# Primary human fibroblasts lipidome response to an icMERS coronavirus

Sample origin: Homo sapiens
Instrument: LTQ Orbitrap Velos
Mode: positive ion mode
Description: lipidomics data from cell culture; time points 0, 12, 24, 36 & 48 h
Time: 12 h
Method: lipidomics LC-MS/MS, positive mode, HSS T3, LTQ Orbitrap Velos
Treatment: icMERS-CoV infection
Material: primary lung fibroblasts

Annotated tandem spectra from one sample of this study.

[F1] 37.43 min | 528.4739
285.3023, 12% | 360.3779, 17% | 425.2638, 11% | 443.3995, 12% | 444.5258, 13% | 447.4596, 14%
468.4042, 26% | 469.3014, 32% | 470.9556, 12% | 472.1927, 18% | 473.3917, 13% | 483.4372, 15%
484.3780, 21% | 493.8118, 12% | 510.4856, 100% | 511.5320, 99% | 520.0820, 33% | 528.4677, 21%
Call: Unknown.

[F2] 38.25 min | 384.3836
99.1127, 14% | 103.0754, 26% (C5H11O2+) | 125.8440, 15% | 141.1667, 17% | 144.9532, 15% | 152.1633, 16%
203.7709, 16% | 227.0351, 13% | 233.7988, 18% | 298.3092, 57% (C19H40NO+ loss of C5H10O) | 302.9985, 17% | 323.3313, 100% (C22H43O+ loss of C2H7NO)
328.3580, 48% (C21H46NO+ loss of C3H4O) | 341.0396, 18% | 366.3727, 28% (C24H48NO+ loss of H2O)
Call: Ion formula C24H50NO2+; adduct and structure open. Estimated probability 0.98.

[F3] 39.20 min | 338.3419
95.0853, 8% | 97.1010, 14% (C7H13+) | 100.0756, 5% | 109.1012, 8% (C8H13+) | 111.1168, 9% (C8H15+) | 114.0913, 9% (C6H12NO+)
121.1012, 7% (C9H13+) | 123.1169, 5% (C9H15+) | 128.1071, 8% (C7H14NO+) | 135.1170, 10% (C10H15+) | 142.1228, 6% (C8H16NO+) | 149.1327, 10% (C11H17+)
156.1384, 5% (C9H18NO+) | 163.1484, 6% (C12H19+) | 170.1541, 5% (C10H20NO+) | 303.3050, 28% (C22H39+ loss of H2O + NH3) | 321.3155, 29% (C22H41O+ loss of NH3) | 338.3422, 100% (C22H44NO+ (precursor))
Call: C22H43NO, seen as [M+H]+: FA 22:1 amide. Class: fatty acid amide.

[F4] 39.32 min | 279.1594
92.9157, 7% | 135.1121, 7% | 148.9224, 7% | 149.0234, 100% (C8H5O3+) | 228.2303, 6% | 234.2934, 7%
249.7714, 6% | 273.9059, 6%
Call: Ion C16H23O4+, likely [M+H]+ of C16H22O4; structure open. Estimated probability 0.96.
Structure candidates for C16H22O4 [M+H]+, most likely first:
- Dibutyl phthalate, CCCCOC(=O)c1ccccc1C(=O)OCCCC, p=30%
- Diisobutyl phthalate, CC(C)COC(=O)c1ccccc1C(=O)OCC(C)C, p=7%
- Octyl hydrogen phthalate, CCCCCCCCOC(=O)c1ccccc1C(=O)O, p=5%
- something else, p=58%

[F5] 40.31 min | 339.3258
93.0695, 9% (C7H9+) | 95.0853, 100% (C7H11+) | 97.0649, 4% (C6H9O+) | 97.1009, 53% (C7H13+) | 107.0855, 12% (C8H11+) | 109.1011, 65% (C8H13+)
111.0804, 5% (C7H11O+) | 111.1167, 24% (C8H15+) | 121.1012, 19% (C9H13+) | 123.1167, 38% (C9H15+) | 125.1327, 6% (C9H17+) | 135.1170, 19% (C10H15+)
137.1326, 18% (C10H17+) | 149.1323, 9% (C11H17+) | 151.1484, 6% (C11H19+) | 163.1478, 6% (C12H19+) | 247.2420, 5% | 267.2683, 11% (C18H35O+ loss of C4H8O)
Call: Ion formula C22H43O2+; adduct and structure open. Estimated probability 0.98.

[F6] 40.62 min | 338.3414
95.0852, 3% (C7H11+) | 97.1008, 5% (C7H13+) | 109.1005, 2% (C8H13+) | 111.1171, 3% (C8H15+) | 114.0915, 2% (C6H12NO+) | 135.1169, 2% (C10H15+)
137.1324, 2% (C10H17+) | 142.1221, 2% (C8H16NO+) | 149.1328, 3% (C11H17+) | 156.1387, 2% (C9H18NO+) | 163.1477, 2% (C12H19+) | 212.2018, 2% (C13H26NO+)
226.2155, 2% | 240.2299, 2% | 268.2632, 2% (C17H34NO+ loss of C5H10) | 303.3047, 12% (C22H39+ loss of H2O + NH3) | 321.3155, 14% (C22H41O+ loss of NH3) | 338.3423, 100% (C22H44NO+ (precursor))
Call: Ion C22H44NO+, likely [M+H]+ of C22H43NO; structure open. Class: Fatty Acyls. Estimated probability 0.96.

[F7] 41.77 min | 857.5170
265.0085, 4% | 283.0191, 100% (C6H13NaO9P+) | 575.5037, 26% | 597.4849, 3%
Call: Ion C43H79NaO13P+, likely [M+Na]+ of C43H79O13P; structure open. Estimated probability 0.97.

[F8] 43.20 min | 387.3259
95.0853, 100% (C7H11+) | 97.1010, 51% (C7H13+) | 99.0801, 2% | 103.0541, 4% | 105.0698, 50% (C8H9+) | 109.1011, 75% (C8H13+)
111.1167, 26% (C8H15+) | 121.0648, 19% (C8H9O+) | 123.1169, 44% (C9H15+) | 125.1326, 3% | 137.1326, 18% (C10H17+) | 151.1482, 6% (C11H19+)
165.1619, 3% | 179.1790, 3% | 193.1955, 4% | 249.2581, 6% (C18H33+) | 267.2684, 17% (C18H35O+) | 387.3250, 15% (C26H43O2+ (precursor))
Call: Ion formula C26H43O2+; adduct and structure open. Estimated probability 0.99.

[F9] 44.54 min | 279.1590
112.8811, 5% | 130.0184, 7% | 149.0236, 100% (C8H5O3+) | 189.9091, 7% | 221.8683, 5% | 261.2165, 7%
Call: Ion C16H23O4+, likely [M+H]+ of C16H22O4; structure open. Estimated probability 0.94.
Structure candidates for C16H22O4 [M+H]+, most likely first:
- Diisobutyl phthalate, CC(C)COC(=O)c1ccccc1C(=O)OCC(C)C, p=30%
- Octyl hydrogen phthalate, CCCCCCCCOC(=O)c1ccccc1C(=O)O, p=6%
- Dibutyl phthalate, CCCCOC(=O)c1ccccc1C(=O)OCCCC, p=6%
- something else, p=58%

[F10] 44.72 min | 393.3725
95.0853, 70% (C7H11+) | 97.1010, 39% (C7H13+) | 109.1011, 91% (C8H13+) | 111.1168, 42% (C8H15+) | 113.0595, 18% (C6H9O2+) | 123.1168, 78% (C9H15+)
137.1326, 100% (C10H17+) | 151.1482, 47% (C11H19+) | 165.1271, 21% (C11H17O+) | 165.1638, 34% (C12H21+) | 179.1433, 21% (C12H19O+) | 179.1796, 35% (C13H23+)
183.1381, 56% (C11H19O2+) | 197.1543, 20% (C12H21O2+) | 221.1902, 18% (C15H25O+) | 357.3510, 19% (C26H45+ loss of 2 H2O) | 375.3616, 47% (C26H47O+ loss of H2O) | 393.3745, 47% (C26H49O2+ (precursor))
Call: Best ion formula, uncertain: C26H49O2+. Estimated probability 0.82.

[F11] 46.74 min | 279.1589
94.9441, 6% | 110.9171, 6% | 149.0234, 100% (C8H5O3+) | 182.8337, 8% | 184.1581, 6% | 211.1638, 9%
261.2170, 8%
Call: Ion C16H23O4+, likely [M+H]+ of C16H22O4; structure open. Class: Benzene and substituted derivatives. Estimated probability 0.92.
Structure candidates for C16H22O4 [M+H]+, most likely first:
- Diisobutyl phthalate, CC(C)COC(=O)c1ccccc1C(=O)OCC(C)C, p=30%
- Octyl hydrogen phthalate, CCCCCCCCOC(=O)c1ccccc1C(=O)O, p=6%
- Dibutyl phthalate, CCCCOC(=O)c1ccccc1C(=O)OCCCC, p=5%
- something else, p=59%

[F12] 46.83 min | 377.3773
95.0852, 29% (C7H11+) | 97.0647, 14% (C6H9O+) | 97.1011, 25% (C7H13+) | 107.0856, 14% (C8H11+) | 109.1011, 50% (C8H13+) | 111.1166, 20% (C8H15+)
121.1011, 30% (C9H13+) | 123.1168, 62% (C9H15+) | 125.0962, 18% (C8H13O+) | 135.1172, 13% (C10H15+) | 137.1325, 22% (C10H17+) | 149.1324, 27% (C11H17+)
151.1491, 11% (C11H19+) | 167.1432, 40% (C11H19O+) | 177.1639, 9% (C13H21+) | 191.1794, 22% (C14H23+) | 359.3680, 12% (C26H47+ loss of H2O) | 377.3777, 100% (C26H49O+ (precursor))
Call: Best ion formula, uncertain: C26H49O+. Estimated probability 0.81.

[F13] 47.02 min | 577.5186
93.0697, 2% (C7H9+) | 95.0853, 35% (C7H11+) | 97.1009, 15% (C7H13+) | 107.0855, 2% (C8H11+) | 109.1011, 22% (C8H13+) | 111.1167, 6% (C8H15+)
121.1011, 8% (C9H13+) | 123.1169, 11% (C9H15+) | 135.1169, 9% (C10H15+) | 137.1327, 6% (C10H17+) | 149.1326, 8% (C11H17+) | 151.1483, 3% (C11H19+)
163.1482, 4% (C12H19+) | 165.1637, 3% (C12H21+) | 239.2370, 11% (C16H31O+) | 247.2425, 6% (C18H31+) | 265.2526, 16% (C18H33O+) | 577.5185, 100% (C37H69O4+ (precursor))
Call: Ion formula C37H69O4+; adduct and structure open. Estimated probability 1.00.

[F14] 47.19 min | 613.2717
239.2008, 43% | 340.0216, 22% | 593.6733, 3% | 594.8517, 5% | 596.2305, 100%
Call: Unknown.

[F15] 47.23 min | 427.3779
111.1169, 2% | 121.1011, 11% (C9H13+) | 139.1118, 35% (C9H15O+) | 149.0963, 3% | 157.1224, 3% | 167.1069, 3%
185.1173, 100% (C10H17O3+) | 203.1280, 55% (C10H19O4+)
Call: Ion C26H51O4+, likely [M+H]+ of C26H50O4; structure open. Class: Fatty Acyls. Estimated probability 1.00.
Structure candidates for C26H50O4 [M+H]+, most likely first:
- bis (2ethylhexyl) sebacate, CCCCC(CC)COC(=O)CCCCCCCCC(=O)OCC(CC)CCCC, p=22%
- Dioctyl sebacate, CCCCCCCCOC(=O)CCCCCCCCC(=O)OCCCCCCCC, p=9%
- something else, p=69%

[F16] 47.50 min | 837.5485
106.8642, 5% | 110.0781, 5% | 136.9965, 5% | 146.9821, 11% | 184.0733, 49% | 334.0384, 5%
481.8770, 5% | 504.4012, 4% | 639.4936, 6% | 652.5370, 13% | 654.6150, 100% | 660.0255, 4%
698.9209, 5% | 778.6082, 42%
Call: No annotation.

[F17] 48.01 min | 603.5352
93.0697, 6% (C7H9+) | 95.0853, 36% (C7H11+) | 97.1010, 21% (C7H13+) | 107.0856, 8% (C8H11+) | 109.1011, 27% (C8H13+) | 111.1168, 10% (C8H15+)
121.1012, 23% (C9H13+) | 123.1169, 11% (C9H15+) | 135.1170, 24% (C10H15+) | 137.1326, 5% (C10H17+) | 149.1326, 13% (C11H17+) | 151.1481, 5% (C11H19+)
163.1482, 7% (C12H19+) | 165.1641, 5% (C12H21+) | 177.1640, 3% (C13H21+) | 247.2423, 14% (C18H31+) | 265.2527, 36% (C18H33O+) | 603.5348, 100% (C39H71O4+ (precursor))
Call: Ion C39H71O4+, likely [M+H-H2O]+ of C39H72O5; structure open. Class: Glycerolipids. Estimated probability 0.96.

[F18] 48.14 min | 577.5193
93.0696, 4% (C7H9+) | 95.0853, 29% (C7H11+) | 97.1009, 16% (C7H13+) | 107.0854, 5% (C8H11+) | 109.1011, 18% (C8H13+) | 111.1168, 10% (C8H15+)
121.1011, 16% (C9H13+) | 123.1168, 13% (C9H15+) | 135.1170, 16% (C10H15+) | 137.1326, 8% (C10H17+) | 149.1326, 7% (C11H17+) | 151.1483, 3% (C11H19+)
153.1275, 2% (C10H17O+) | 163.1480, 2% (C12H19+) | 219.2109, 8% (C16H27+) | 237.2214, 17% (C16H29O+) | 267.2683, 6% (C18H35O+) | 577.5186, 100% (C37H69O4+ (precursor))
Call: Ion formula C37H69O4+; adduct and structure open. Class: Glycerolipids. Estimated probability 1.00.

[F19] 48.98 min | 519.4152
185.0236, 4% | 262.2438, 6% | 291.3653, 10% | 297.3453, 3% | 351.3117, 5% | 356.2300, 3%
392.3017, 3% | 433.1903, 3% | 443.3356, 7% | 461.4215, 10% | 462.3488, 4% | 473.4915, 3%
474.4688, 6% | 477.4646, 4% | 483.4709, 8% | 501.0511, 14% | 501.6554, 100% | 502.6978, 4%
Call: Unassigned.

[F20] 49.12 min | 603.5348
93.0696, 8% (C7H9+) | 95.0853, 42% (C7H11+) | 97.1010, 15% (C7H13+) | 107.0855, 6% (C8H11+) | 109.1012, 27% (C8H13+) | 111.1168, 9% (C8H15+)
121.1012, 13% (C9H13+) | 123.1170, 18% (C9H15+) | 133.1015, 5% (C10H13+) | 135.1170, 12% (C10H15+) | 137.1326, 9% (C10H17+) | 149.1328, 8% (C11H17+)
161.1326, 7% (C12H17+) | 163.1483, 5% (C12H19+) | 263.2377, 13% (C18H31O+) | 265.2530, 6% (C18H33O+) | 287.2368, 6% (C20H31O+) | 603.5349, 100% (C39H71O4+ (precursor))
Call: Ion C39H71O4+, likely [M+H-H2O]+ of C39H72O5; structure open. Class: Glycerolipids. Estimated probability 0.91.

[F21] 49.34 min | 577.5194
93.0697, 4% (C7H9+) | 95.0853, 31% (C7H11+) | 97.1010, 16% (C7H13+) | 107.0853, 4% (C8H11+) | 109.1011, 23% (C8H13+) | 111.1168, 8% (C8H15+)
121.1011, 16% (C9H13+) | 123.1169, 14% (C9H15+) | 135.1170, 16% (C10H15+) | 137.1327, 7% (C10H17+) | 149.1325, 8% (C11H17+) | 165.1640, 4% (C12H21+)
219.2107, 3% (C16H27+) | 239.2370, 9% (C16H31O+) | 247.2419, 6% (C18H31+) | 265.2526, 16% (C18H33O+) | 341.3041, 4% (C21H41O3+) | 577.5187, 100% (C37H69O4+ (precursor))
Call: Ion formula C37H69O4+; adduct and structure open. Class: Glycerolipids. Estimated probability 1.00.

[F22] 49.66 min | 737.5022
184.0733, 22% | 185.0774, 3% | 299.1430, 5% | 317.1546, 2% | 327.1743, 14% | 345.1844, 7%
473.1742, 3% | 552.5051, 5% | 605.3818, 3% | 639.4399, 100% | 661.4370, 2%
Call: Unknown.

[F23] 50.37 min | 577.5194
93.0696, 21% (C7H9+) | 95.0853, 100% (C7H11+) | 97.1009, 38% (C7H13+) | 107.0853, 19% (C8H11+) | 109.1010, 61% (C8H13+) | 111.0805, 8% (C7H11O+)
111.1167, 19% (C8H15+) | 121.1011, 57% (C9H13+) | 123.1169, 29% (C9H15+) | 135.1169, 50% (C10H15+) | 137.1326, 16% (C10H17+) | 149.1325, 22% (C11H17+)
151.1484, 6% (C11H19+) | 163.1486, 8% (C12H19+) | 219.2101, 7% (C16H27+) | 265.2542, 5% | 341.3062, 5% (C21H41O3+) | 577.5184, 35% (C37H69O4+ (precursor))
Call: Ion formula C37H69O4+; adduct and structure open. Class: Glycerolipids. Estimated probability 1.00.

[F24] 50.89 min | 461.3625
95.0854, 2% | 97.1007, 2% | 109.1013, 3% | 123.1168, 3% | 149.0233, 100% (C8H5O3+)
Call: Ion formula C29H49O4+; adduct and structure open. Class: Benzene and substituted derivatives. Estimated probability 0.98.

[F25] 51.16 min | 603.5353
93.0697, 7% (C7H9+) | 95.0853, 39% (C7H11+) | 97.1009, 17% (C7H13+) | 107.0853, 7% (C8H11+) | 109.1011, 28% (C8H13+) | 111.1169, 9% (C8H15+)
121.1012, 15% (C9H13+) | 123.1169, 17% (C9H15+) | 135.1169, 15% (C10H15+) | 137.1325, 8% (C10H17+) | 149.1325, 9% (C11H17+) | 151.1481, 5% (C11H19+)
163.1483, 6% (C12H19+) | 247.2422, 6% (C18H31+) | 263.2375, 7% (C18H31O+) | 265.2527, 18% (C18H33O+) | 267.2689, 4% (C18H35O+) | 603.5342, 100% (C39H71O4+ (precursor))
Call: Ion C39H71O4+, likely [M+H-H2O]+ of C39H72O5; structure open. Class: Glycerolipids. Estimated probability 0.90.

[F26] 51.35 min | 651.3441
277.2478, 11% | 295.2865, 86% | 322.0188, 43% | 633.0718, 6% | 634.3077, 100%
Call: No annotation.

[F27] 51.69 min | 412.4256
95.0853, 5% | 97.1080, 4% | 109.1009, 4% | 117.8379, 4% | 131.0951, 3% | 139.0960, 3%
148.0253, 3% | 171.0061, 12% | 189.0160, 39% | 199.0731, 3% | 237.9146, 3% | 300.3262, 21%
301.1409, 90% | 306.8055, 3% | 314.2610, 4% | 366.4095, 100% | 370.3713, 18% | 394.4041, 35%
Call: No annotation.

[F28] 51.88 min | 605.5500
93.0696, 6% (C7H9+) | 95.0853, 42% (C7H11+) | 97.1010, 22% (C7H13+) | 107.0855, 5% (C8H11+) | 109.1011, 31% (C8H13+) | 111.1168, 14% (C8H15+)
121.1011, 19% (C9H13+) | 123.1169, 15% (C9H15+) | 135.1170, 19% (C10H15+) | 137.1327, 8% (C10H17+) | 149.1326, 10% (C11H17+) | 151.1483, 5% (C11H19+)
163.1483, 4% (C12H19+) | 165.1637, 4% (C12H21+) | 247.2423, 9% (C18H31+) | 265.2527, 20% (C18H33O+) | 267.2682, 9% (C18H35O+) | 605.5507, 100% (C39H73O4+ (precursor))
Call: Ion C39H73O4+, likely [M+H-H2O]+ of C39H74O5; structure open. Class: Glycerolipids. Estimated probability 0.95.

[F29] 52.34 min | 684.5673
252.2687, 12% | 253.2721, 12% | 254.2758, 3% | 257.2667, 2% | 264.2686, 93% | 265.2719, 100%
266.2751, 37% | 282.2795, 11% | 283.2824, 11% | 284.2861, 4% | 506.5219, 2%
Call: Unknown.
